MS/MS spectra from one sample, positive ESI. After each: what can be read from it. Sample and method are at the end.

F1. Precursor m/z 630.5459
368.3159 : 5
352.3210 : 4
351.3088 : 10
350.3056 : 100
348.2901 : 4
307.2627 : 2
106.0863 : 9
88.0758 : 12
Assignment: Likely formula C40H71NO4 ([M+H]+, ion C40H72NO4+). Class: Fatty Acyls. Estimated probability 0.97. RT = 617 s.
Ranked candidates for C40H71NO4 [M+H]+: 0.28 CCCCCC=CCC=CCCCCCCCC(=O)OCCNCCOC(=O)CCCCCCCC=CCC=CCCCCC | 0.06 CCCCCC=CCC=CCCCCCCCC(=O)OCC(CNC)OC(=O)CCCCCCCC=CCC=CCCCCC | 0.66 something else

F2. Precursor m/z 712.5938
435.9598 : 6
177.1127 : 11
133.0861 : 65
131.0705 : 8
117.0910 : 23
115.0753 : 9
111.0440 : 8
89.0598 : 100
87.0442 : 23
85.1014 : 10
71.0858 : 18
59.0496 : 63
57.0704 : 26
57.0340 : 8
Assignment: Likely formula C38H78O10 ([M+NH4]+, ion C38H82NO10+). Class: Organooxygen compounds. Estimated probability 0.93. RT = 576 s.
Ranked candidates for C38H78O10 [M+NH4]+: 0.14 CCCCCCCCCCCCCCCCCCCCOCCOCCOCCOCCOCCOCCOCCOCCOCCO (in silico) | 0.05 CCCCCCCCCCCCCCCCCCOCCOCCOCCOCCOCCOCCOCCOCCOCCOCC | 0.03 CCCCCCCCCCCCCCCCCCOCC(C)OCC(C)OCCOCCOCCOCCOCCOCCOCCO (in silico) | 0.78 something else

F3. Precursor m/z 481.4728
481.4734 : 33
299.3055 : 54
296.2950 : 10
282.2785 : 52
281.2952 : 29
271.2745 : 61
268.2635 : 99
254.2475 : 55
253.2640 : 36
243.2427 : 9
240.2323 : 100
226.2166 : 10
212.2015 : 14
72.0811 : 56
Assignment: Likely formula C30H60N2O2 ([M+H]+, ion C30H61N2O2+). Estimated probability 0.95. RT = 575 s

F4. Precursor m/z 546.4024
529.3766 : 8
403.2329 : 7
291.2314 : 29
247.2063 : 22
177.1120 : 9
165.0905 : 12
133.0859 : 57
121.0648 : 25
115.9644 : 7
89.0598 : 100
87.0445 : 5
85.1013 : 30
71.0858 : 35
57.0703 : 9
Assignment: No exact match. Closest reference: Nonoxynol-9, CCCCCCCCCc1ccc(OCCOCCOCCOCCOCCOCCOCCOCCOCCO)cc1 ([M+NH4]+ 634.4525), shifted by -88.0524 (-C4H8O2). So [M+NH4]+ of C29H52O8. Treat the relationship as a lead only. RT = 602 s

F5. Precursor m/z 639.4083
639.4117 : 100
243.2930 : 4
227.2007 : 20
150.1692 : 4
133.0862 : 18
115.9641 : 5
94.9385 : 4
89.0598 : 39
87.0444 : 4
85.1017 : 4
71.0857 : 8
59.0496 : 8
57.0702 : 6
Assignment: Nonoxynol-9, CCCCCCCCCc1ccc(OCCOCCOCCOCCOCCOCCOCCOCCOCCO)cc1 or a close isomer (C33H60O10, [M+Na]+). This ion alone may not settle the call. Estimated probability 0.92. RT = 591 s

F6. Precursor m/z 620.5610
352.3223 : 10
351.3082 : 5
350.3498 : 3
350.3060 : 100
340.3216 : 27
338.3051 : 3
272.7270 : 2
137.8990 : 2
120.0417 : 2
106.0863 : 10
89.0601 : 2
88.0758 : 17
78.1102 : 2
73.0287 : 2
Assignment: Best ion formula, uncertain: C39H74NO4+. Estimated probability 0.70. RT = 666 s

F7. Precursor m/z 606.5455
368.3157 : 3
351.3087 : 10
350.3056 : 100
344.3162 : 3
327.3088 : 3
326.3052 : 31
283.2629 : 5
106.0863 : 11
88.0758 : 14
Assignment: Best ion formula, uncertain: C38H72NO4+. Estimated probability 0.85. RT = 644 s

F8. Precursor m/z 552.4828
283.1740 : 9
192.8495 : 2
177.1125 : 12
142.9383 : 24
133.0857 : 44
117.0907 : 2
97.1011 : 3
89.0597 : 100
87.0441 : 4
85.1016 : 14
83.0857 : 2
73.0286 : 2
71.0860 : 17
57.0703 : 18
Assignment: Likely formula C30H62O7 ([M+NH4]+, ion C30H66NO7+). Class: Organooxygen compounds. Estimated probability 0.97. RT = 704 s.
Ranked candidates for C30H62O7 [M+NH4]+: 0.30 CCCCCCCCCCCCCCCCCCOCCOCCOCCOCCOCCOCCO | 0.70 something else

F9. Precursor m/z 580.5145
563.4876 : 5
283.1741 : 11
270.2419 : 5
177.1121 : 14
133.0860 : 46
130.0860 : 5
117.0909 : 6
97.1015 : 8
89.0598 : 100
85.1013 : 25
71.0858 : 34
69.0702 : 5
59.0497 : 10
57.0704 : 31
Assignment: Likely formula C32H66O7 ([M+NH4]+, ion C32H70NO7+). Class: Organooxygen compounds. Estimated probability 0.91. RT = 578 s.
Ranked candidates for C32H66O7 [M+NH4]+: 0.17 CCCCCCCCCCCCCCCCCCCCOCCOCCOCCOCCOCCOCCO (in silico) | 0.04 CCCCCCCCCCOCCOCCOCCOCCOCCOCCOCCCCCCCCCC | 0.79 something else

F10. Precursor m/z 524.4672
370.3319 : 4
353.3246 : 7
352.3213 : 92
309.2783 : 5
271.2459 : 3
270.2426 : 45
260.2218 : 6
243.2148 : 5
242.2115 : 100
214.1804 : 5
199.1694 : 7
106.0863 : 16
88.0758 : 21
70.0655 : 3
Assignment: Best formula C32H61NO4 as [M+H]+; not identified further. RT = 584 s

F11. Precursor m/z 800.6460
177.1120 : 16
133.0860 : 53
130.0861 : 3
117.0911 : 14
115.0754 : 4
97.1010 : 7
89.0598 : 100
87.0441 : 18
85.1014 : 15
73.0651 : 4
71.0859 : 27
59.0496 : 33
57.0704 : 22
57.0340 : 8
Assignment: Likely formula C42H86O12 ([M+NH4]+, ion C42H90NO12+). Class: Organooxygen compounds. Estimated probability 0.94. RT = 574 s.
Ranked candidates for C42H86O12 [M+NH4]+: 0.21 CCCCCCCCCCCCCCCCOCCOCCOCCOCCOCCOCCOCCOCCOCCOCCOCCOCCCC | 0.79 something else

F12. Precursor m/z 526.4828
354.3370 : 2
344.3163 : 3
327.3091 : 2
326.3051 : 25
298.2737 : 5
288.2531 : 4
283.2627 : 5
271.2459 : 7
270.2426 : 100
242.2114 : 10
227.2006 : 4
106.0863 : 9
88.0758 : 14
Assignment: Ion formula C32H64NO4+; adduct and structure open. Estimated probability 1.00. RT = 606 s

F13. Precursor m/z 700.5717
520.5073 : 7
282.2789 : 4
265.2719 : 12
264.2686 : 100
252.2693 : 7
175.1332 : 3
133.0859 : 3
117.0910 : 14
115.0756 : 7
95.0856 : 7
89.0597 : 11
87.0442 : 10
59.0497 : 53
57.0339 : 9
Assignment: Lipid: HexCer 18:1;O2/16:0 (C40H77NO8, [M+H]+). RT = 580 s

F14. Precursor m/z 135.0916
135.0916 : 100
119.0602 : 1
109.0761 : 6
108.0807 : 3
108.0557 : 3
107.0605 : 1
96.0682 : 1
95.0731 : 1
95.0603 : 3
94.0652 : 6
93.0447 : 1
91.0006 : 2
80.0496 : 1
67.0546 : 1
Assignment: Ion formula C8H11N2+; adduct and structure open. Estimated probability 1.00. RT = 705 s

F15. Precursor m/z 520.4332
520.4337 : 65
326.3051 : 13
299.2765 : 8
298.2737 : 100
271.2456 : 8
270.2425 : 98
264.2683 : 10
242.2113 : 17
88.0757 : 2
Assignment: Likely formula C30H59NO4 ([M+Na]+, ion C30H59NNaO4+). This ion alone may not settle the call. Estimated probability 0.90. RT = 580 s

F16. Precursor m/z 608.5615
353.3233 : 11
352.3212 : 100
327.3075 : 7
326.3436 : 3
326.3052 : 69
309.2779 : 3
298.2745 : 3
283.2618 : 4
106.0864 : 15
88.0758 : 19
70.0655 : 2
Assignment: Ion formula C38H74NO4+; adduct and structure open. Class: Fatty Acyls. Estimated probability 0.97. RT = 680 s

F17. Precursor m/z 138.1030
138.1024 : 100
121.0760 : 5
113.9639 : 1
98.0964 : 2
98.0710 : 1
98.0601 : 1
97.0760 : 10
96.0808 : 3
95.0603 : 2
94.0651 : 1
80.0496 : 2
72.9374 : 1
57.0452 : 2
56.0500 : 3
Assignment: Ion formula C7H12N3+; adduct and structure open. Estimated probability 1.00. RT = 707 s

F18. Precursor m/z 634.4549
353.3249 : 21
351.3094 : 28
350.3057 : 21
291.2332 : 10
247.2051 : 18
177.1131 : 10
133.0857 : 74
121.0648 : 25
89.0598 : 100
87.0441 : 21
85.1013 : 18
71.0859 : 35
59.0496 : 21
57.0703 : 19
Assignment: Ion formula C33H64NO10+; adduct and structure open. Estimated probability 1.00. RT = 593 s

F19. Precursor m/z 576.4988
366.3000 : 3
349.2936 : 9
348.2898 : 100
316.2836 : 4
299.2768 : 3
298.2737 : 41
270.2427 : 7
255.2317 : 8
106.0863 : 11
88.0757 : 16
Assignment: Best ion formula, uncertain: C36H66NO4+. Estimated probability 0.82. RT = 592 s

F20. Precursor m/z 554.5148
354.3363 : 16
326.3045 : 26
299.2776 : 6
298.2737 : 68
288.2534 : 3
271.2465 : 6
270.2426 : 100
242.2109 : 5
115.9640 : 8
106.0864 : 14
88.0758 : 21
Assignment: Likely formula C34H67NO4 ([M+H]+, ion C34H68NO4+). Estimated probability 0.97. RT = 634 s.
Ranked candidates for C34H67NO4 [M+H]+: 0.12 CCCCCCCCCCCCCCCCCC(=O)OCCN(CCO)C(=O)CCCCCCCCCCC (in silico) | 0.04 2-(2-dodecanoyloxyethylamino)ethyl octadecanoate, CCCCCCCCCCCCCCCCCC(=O)OCCNCCOC(=O)CCCCCCCCCCC | 0.84 something else

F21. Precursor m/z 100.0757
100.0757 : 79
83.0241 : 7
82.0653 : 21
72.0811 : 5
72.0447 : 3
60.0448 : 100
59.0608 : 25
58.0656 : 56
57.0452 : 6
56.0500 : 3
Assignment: Ion formula C5H10NO+; adduct and structure open. Estimated probability 1.00. RT = 703 s

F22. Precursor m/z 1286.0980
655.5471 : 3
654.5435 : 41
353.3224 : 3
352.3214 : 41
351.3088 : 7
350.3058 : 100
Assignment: Likely formula C40H73NO4 ([2M+Na]+, ion C80H146N2NaO8+). This ion alone may not settle the call. Estimated probability 0.92. RT = 647 s

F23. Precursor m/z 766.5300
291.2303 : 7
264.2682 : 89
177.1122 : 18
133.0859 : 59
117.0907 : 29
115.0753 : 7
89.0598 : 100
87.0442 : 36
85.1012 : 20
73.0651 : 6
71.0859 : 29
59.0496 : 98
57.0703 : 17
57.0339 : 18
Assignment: Ion formula C39H76NO13+; adduct and structure open. Estimated probability 0.99. RT = 702 s

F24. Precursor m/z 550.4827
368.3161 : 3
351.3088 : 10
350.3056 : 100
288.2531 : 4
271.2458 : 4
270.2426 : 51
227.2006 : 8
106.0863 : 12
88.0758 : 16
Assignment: The ion is best explained as C34H64NO4+. RT = 587 s

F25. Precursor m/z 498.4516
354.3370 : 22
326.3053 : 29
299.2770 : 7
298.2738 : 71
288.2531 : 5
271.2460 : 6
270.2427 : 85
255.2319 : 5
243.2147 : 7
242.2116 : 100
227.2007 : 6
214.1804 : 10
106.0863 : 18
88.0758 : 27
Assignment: Ion formula C30H60NO4+; adduct and structure open. Estimated probability 1.00. RT = 581 s

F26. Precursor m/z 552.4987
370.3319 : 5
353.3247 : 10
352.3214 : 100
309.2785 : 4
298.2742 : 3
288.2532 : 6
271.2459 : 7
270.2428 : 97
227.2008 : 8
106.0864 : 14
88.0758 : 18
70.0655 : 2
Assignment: Likely formula C34H65NO4 ([M+H]+, ion C34H66NO4+). Class: Fatty Acyls. Estimated probability 0.88. RT = 608 s.
Ranked candidates for C34H65NO4 [M+H]+: 0.19 CCCCCCCCC=CCCCCCCCC(=O)OCCN(CCO)C(=O)CCCCCCCCCCC (in silico) | 0.03 CCCCCCCCC=CCCCCCCCC(=O)N(CCO)CCOC(=O)CCCCCCCCCCC (in silico) | 0.78 something else

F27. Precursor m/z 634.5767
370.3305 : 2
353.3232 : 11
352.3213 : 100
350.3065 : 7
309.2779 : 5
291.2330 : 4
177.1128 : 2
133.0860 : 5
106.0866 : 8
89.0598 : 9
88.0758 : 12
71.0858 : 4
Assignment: Ion formula C40H76NO4+; adduct and structure open. Estimated probability 0.99. RT = 683 s

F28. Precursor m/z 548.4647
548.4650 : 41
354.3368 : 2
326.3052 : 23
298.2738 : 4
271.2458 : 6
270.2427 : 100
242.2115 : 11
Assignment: Likely formula C32H63NO4 ([M+Na]+, ion C32H63NNaO4+). This ion alone may not settle the call. Estimated probability 0.92. RT = 606 s

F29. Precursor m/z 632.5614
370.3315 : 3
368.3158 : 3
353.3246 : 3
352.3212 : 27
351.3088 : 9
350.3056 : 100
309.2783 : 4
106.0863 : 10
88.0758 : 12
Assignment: Ion formula C40H74NO4+; adduct and structure open. Estimated probability 1.00. RT = 648 s

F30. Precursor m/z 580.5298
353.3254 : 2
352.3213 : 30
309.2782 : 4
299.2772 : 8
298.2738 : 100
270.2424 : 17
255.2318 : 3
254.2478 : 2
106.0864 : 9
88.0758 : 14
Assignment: Best ion formula, uncertain: C36H70NO4+. Estimated probability 0.70. RT = 636 s

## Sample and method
Sample origin: Mus musculus
Instrument: Q Exactive
Strain: C57BL/6N
Treatment: control (no sleep deprivation)
Health: healthy
Extract: methanol-water (4:1)
Method: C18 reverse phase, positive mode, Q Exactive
Material: serum
Title: ONR Primary - plasma
